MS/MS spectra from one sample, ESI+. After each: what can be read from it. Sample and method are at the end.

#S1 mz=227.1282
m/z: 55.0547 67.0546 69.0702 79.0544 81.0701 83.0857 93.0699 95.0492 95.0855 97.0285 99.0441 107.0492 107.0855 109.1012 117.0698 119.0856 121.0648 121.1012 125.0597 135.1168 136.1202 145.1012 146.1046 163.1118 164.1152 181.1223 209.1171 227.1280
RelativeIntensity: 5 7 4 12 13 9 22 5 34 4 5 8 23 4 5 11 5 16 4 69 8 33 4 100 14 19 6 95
ann: [C4H7+ (C8H12O4 lost)] [C5H7+ (C7H12O4 lost)] [C5H9+ (C7H10O4 lost)] [C6H7+ (C6H12O4 lost)] [C6H9+ (C6H10O4 lost)] [C6H11+ (C6H8O4 lost)] [C7H9+ (C5H10O4 lost)] [C6H7O+ (C6H12O3 lost)] [C7H11+ (C5H8O4 lost)] [C5H5O2+ (C7H14O2 lost)] - [C7H7O+ (C5H12O3 lost)] [C8H11+ (C4H8O4 lost)] [C8H13+ (C4H6O4 lost)] [C9H9+ (C3H10O4 lost)] [C9H11+ (C3H8O4 lost)] [C8H9O+ (C4H10O3 lost)] [C9H13+ (C3H6O4 lost)] [C7H9O2+ (C5H10O2 lost)] [C10H15+ (C2H4O4 lost)] - [C11H13+ (CH6O4 lost)] - [C11H15O+ (CH2O2 + H2O lost)] - [C11H17O2+ (CH2O2 lost)] [C12H17O3+ (H2O lost)] [C12H19O4+ precursor]
ID: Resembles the [M+H]+ spectrum of Dodecanedioic acid (O=C(O)CCCCCCCCCCC(=O)O, m/z 231.1591); the precursor differs by -H4. Likely C12H18O4, observed as [M+H]+. Treat the relationship as a lead only. Observed at 161 s.

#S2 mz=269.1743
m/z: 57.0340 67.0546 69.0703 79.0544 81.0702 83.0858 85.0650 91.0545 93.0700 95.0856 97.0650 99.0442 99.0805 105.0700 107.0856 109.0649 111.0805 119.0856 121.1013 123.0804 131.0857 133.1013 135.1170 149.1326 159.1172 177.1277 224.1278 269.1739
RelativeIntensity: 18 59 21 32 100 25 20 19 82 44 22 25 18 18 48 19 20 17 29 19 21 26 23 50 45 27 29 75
ann: [C3H5O+] [C5H7+] [C5H9+] [C6H7+ (C9H18O4 lost)] [C6H9+ (C9H16O4 lost)] [C6H11+ (C9H14O4 lost)] [C5H9O+ (C10H16O3 lost)] [C7H7+ (C8H18O4 lost)] [C7H9+ (C8H16O4 lost)] [C7H11+ (C8H14O4 lost)] [C6H9O+ (C9H16O3 lost)] [C5H7O2+ (C10H18O2 lost)] [C6H11O+ (C9H14O3 lost)] [C8H9+ (C7H16O4 lost)] [C8H11+ (C7H14O4 lost)] [C7H9O+ (C8H16O3 lost)] [C7H11O+ (C8H14O3 lost)] [C9H11+ (C6H14O4 lost)] [C9H13+ (C6H12O4 lost)] [C8H11O+ (C7H14O3 lost)] [C10H11+ (C5H14O4 lost)] [C10H13+ (C5H12O4 lost)] [C10H15+ (C5H10O4 lost)] [C11H17+ (C4H8O4 lost)] [C12H15+ (C3H10O4 lost)] [C12H17O+ (C3H8O3 lost)] - [C15H25O4+ precursor]
ID: The ion is C15H25O4+. Observed at 162 s.

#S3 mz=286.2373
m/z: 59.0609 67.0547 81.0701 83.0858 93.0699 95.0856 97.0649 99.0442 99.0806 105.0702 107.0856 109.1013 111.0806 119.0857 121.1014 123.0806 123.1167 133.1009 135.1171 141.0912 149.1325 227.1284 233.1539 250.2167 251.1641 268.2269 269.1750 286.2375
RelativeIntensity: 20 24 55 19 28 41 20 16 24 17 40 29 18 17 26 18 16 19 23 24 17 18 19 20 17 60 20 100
ann: - [C5H7+] [C6H9+] [C6H11+] [C7H9+ (C9H23NO3 lost)] [C7H11+ (C9H21NO3 lost)] [C6H9O+ (C10H23NO2 lost)] [C5H7O2+ (C11H25NO lost)] [C6H11O+ (C10H21NO2 lost)] [C8H9+ (C8H23NO3 lost)] [C8H11+ (C8H21NO3 lost)] [C8H13+ (C8H19NO3 lost)] [C7H11O+ (C9H21NO2 lost)] [C9H11+ (C7H21NO3 lost)] [C9H13+ (C7H19NO3 lost)] [C8H11O+ (C8H21NO2 lost)] [C9H15+ (C7H17NO3 lost)] [C10H13+ (C6H19NO3 lost)] [C10H15+ (C6H17NO3 lost)] [C8H13O2+ (C8H19NO lost)] [C11H17+ (C5H15NO3 lost)] - - [C16H28NO+ (2 H2O lost)] - [C16H30NO2+ (H2O lost)] - [C16H32NO3+ precursor]
ID: Ion formula probably C16H32NO3+. Observed at 162 s.

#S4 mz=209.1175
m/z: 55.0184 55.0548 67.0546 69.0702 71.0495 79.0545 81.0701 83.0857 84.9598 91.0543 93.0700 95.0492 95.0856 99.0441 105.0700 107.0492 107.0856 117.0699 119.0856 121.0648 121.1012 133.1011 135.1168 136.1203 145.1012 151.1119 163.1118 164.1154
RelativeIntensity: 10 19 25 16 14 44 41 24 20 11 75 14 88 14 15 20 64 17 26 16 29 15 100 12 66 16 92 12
ann: [C3H3O+ (C9H14O2 lost)] [C4H7+ (C8H10O3 lost)] [C5H7+ (C7H10O3 lost)] [C5H9+ (C7H8O3 lost)] [C4H7O+ (C8H10O2 lost)] [C6H7+ (C6H10O3 lost)] [C6H9+ (C6H8O3 lost)] - - [C7H7+ (C5H10O3 lost)] [C7H9+ (C5H8O3 lost)] [C6H7O+ (C6H10O2 lost)] [C7H11+ (C5H6O3 lost)] - [C8H9+ (C4H8O3 lost)] [C7H7O+ (C5H10O2 lost)] [C8H11+ (C4H6O3 lost)] [C9H9+ (C3H8O3 lost)] [C9H11+ (C3H6O3 lost)] [C8H9O+ (C4H8O2 lost)] [C9H13+ (C3H4O3 lost)] - [C10H15+ (C2H2O3 lost)] - [C11H13+ (CH2O2 + H2O lost)] - [C11H15O+ (CH2O2 lost)] -
ID: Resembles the [M+H]+ spectrum of Dihydroactinidiolide (CC1(C)CCCC2(C)OC(=O)C=C12, m/z 181.1223); the precursor differs by +CO. Formula C12H16O3, [M+H]+. The formula is firmer than the structure. Observed at 162 s.

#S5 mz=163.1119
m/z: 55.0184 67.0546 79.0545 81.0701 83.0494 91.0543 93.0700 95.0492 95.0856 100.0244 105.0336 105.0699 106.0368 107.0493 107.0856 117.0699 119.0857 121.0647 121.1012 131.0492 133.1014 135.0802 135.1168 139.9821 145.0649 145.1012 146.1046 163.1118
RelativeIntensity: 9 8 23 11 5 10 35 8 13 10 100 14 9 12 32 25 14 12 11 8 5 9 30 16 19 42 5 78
ann: [C3H3O+ (C8H12 lost)] [C5H7+ (C6H8O lost)] [C6H7+ (C5H8O lost)] [C6H9+ (C5H6O lost)] [C5H7O+ (C6H8 lost)] [C7H7+ (C4H8O lost)] [C7H9+ (C4H6O lost)] [C6H7O+ (C5H8 lost)] [C7H11+ (C4H4O lost)] - [C7H5O+ (C4H10 lost)] [C8H9+ (C3H6O lost)] - [C7H7O+ (C4H8 lost)] [C8H11+ (C3H4O lost)] [C9H9+ (C2H6O lost)] [C9H11+ (C2H4O lost)] [C8H9O+ (C3H6 lost)] [C9H13+ (C2H2O lost)] - [C10H13+ (CH2O lost)] [C9H11O+ (C2H4 lost)] [C10H15+ (CO lost)] - - [C11H13+ (H2O lost)] - [C11H15O+ precursor]
ID: The ion is C11H15O+. Observed at 163 s.

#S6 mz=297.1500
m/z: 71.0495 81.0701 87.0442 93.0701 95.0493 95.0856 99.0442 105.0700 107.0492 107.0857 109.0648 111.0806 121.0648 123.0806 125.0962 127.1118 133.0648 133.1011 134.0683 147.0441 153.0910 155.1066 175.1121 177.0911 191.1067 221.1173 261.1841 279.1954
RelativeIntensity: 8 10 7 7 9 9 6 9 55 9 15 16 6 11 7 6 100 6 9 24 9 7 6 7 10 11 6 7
ann: [C4H7O+] [C6H9+] [C4H7O2+] [C7H9+] [C6H7O+] [C7H11+] [C5H7O2+ (C14H14O lost)] [C8H9+ (C11H12O3 lost)] [C7H7O+ (C12H14O2 lost)] [C8H11+ (C11H10O3 lost)] [C7H9O+ (C12H12O2 lost)] [C7H11O+ (C12H10O2 lost)] [C8H9O+ (C11H12O2 lost)] [C8H11O+ (C11H10O2 lost)] [C8H13O+ (C11H8O2 lost)] [C8H15O+ (C11H6O2 lost)] [C9H9O+ (C10H12O2 lost)] [C10H13+ (C9H8O3 lost)] - [C9H7O2+ (C10H14O lost)] [C9H13O2+ (C10H8O lost)] [C9H15O2+ (C10H6O lost)] [C12H15O+ (C7H6O2 lost)] [C11H13O2+ (C8H8O lost)] [C12H15O2+ (C7H6O lost)] [C13H17O3+ (C6H4 lost)] - -
ID: Ion C19H21O3+, likely [M+H]+ of C19H20O3; structure open. Observed at 163 s.

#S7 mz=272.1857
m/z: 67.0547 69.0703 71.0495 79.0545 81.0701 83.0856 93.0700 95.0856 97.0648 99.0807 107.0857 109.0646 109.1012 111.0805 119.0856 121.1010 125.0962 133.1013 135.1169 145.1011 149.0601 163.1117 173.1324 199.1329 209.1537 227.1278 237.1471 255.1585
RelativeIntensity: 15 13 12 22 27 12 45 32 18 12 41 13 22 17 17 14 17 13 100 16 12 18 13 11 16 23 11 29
ann: [C5H7+] [C5H9+] [C4H7O+] [C6H7+ (C8H19NO4 lost)] [C6H9+ (C8H17NO4 lost)] [C6H11+ (C8H15NO4 lost)] [C7H9+ (C7H17NO4 lost)] [C7H11+ (C7H15NO4 lost)] [C6H9O+ (C8H17NO3 lost)] [C6H11O+ (C8H15NO3 lost)] [C8H11+ (C6H15NO4 lost)] [C7H9O+ (C7H17NO3 lost)] [C8H13+ (C6H13NO4 lost)] [C7H11O+ (C7H15NO3 lost)] [C9H11+ (C5H15NO4 lost)] [C9H13+ (C5H13NO4 lost)] [C8H13O+ (C6H13NO3 lost)] [C10H13+ (C4H13NO4 lost)] [C10H15+ (C4H11NO4 lost)] [C11H13+ (C3H13NO4 lost)] [C9H9O2+ (C5H17NO2 lost)] [C11H15O+ (C3H11NO3 lost)] [C13H17+ (CH9NO4 lost)] [C11H19O3+ (C3H7NO lost)] [C13H21O2+ (CH5NO2 lost)] [C12H19O4+ (C2H7N lost)] [C14H21O3+ (H2O + NH3 lost)] [C14H23O4+ (NH3 lost)]
ID: The ion is C14H26NO4+. Observed at 163 s.

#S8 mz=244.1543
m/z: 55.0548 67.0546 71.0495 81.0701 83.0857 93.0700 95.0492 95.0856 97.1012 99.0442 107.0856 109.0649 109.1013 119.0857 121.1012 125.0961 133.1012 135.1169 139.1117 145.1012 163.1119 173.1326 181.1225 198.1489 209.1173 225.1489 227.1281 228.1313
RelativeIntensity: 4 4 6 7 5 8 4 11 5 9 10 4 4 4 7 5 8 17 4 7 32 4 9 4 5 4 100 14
ann: [C4H7+ (C8H15NO4 lost)] - [C4H7O+ (C8H15NO3 lost)] [C6H9+ (C6H13NO4 lost)] [C6H11+ (C6H11NO4 lost)] [C7H9+ (C5H13NO4 lost)] - [C7H11+ (C5H11NO4 lost)] [C7H13+ (C5H9NO4 lost)] [C5H7O2+ (C7H15NO2 lost)] [C8H11+ (C4H11NO4 lost)] - [C8H13+ (C4H9NO4 lost)] [C9H11+ (C3H11NO4 lost)] [C9H13+ (C3H9NO4 lost)] [C8H13O+ (C4H9NO3 lost)] [C10H13+ (C2H9NO4 lost)] [C10H15+ (C2H7NO4 lost)] [C9H15O+ (C3H7NO3 lost)] [C11H13+ (CH9NO4 lost)] [C11H15O+ (CH7NO3 lost)] - [C11H17O2+ (CH5NO2 lost)] [C11H20NO2+ (CH2O2 lost)] [C12H17O3+ (H2O + NH3 lost)] - [C12H19O4+ (NH3 lost)] -
ID: The ion is C12H22NO4+. Observed at 164 s.

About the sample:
Organism: Homo sapiens
MS platform: Q Exactive
Time: day 5
Extract: ethanol-water (9:1)
Material: feces
Method: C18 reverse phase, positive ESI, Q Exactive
